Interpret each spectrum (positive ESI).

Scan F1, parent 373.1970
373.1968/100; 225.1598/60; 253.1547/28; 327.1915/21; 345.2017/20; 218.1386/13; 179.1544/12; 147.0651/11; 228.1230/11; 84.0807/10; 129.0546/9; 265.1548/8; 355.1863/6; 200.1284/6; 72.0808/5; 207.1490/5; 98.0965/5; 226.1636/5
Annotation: Ion C17H29N2O7+, likely [M+H]+ of C17H28N2O7; structure open. RT 118 s.

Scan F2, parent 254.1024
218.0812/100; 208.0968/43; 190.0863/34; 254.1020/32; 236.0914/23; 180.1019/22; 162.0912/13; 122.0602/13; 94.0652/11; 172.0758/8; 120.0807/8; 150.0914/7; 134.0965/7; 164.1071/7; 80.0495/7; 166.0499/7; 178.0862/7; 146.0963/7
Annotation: Ion formula C12H16NO5+; adduct and structure open. RT 116 s.

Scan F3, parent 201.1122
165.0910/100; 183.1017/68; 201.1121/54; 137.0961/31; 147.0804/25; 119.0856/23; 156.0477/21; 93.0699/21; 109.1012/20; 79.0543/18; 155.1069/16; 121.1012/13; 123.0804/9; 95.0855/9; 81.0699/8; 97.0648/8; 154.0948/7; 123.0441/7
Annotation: Peaks explained: 183.1017 C10H15O3+, 165.0910 C10H13O2+, 147.0804 C10H11O+, 137.0961 C9H13O+, 119.0856 C9H11+, 93.0699 C7H9+. Ion formula C10H17O4+; adduct and structure open. RT 117 s.

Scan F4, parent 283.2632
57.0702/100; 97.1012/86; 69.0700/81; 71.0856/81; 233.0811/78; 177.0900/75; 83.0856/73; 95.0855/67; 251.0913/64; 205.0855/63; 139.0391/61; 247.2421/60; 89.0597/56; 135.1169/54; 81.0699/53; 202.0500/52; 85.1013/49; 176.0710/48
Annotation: Ion formula C18H35O2+; adduct and structure open. RT 118 s.

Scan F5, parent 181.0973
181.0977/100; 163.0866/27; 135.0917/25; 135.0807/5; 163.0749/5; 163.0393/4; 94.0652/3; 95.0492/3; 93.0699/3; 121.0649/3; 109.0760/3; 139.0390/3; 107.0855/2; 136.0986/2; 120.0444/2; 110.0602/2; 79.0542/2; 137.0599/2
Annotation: Peaks explained: 163.0866 C9H11N2O+, 135.0917 C8H11N2+, 95.0492 C6H7O+, 94.0652 C6H8N+. Ion formula C9H13N2O2+; adduct and structure open. RT 118 s.

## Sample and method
Species: Alternaria
Mass spectrometer: Q Exactive
Sample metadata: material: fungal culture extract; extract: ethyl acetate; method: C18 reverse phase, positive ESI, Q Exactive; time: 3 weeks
Title: Chemical and Genetic Fungal Diversity
Accession: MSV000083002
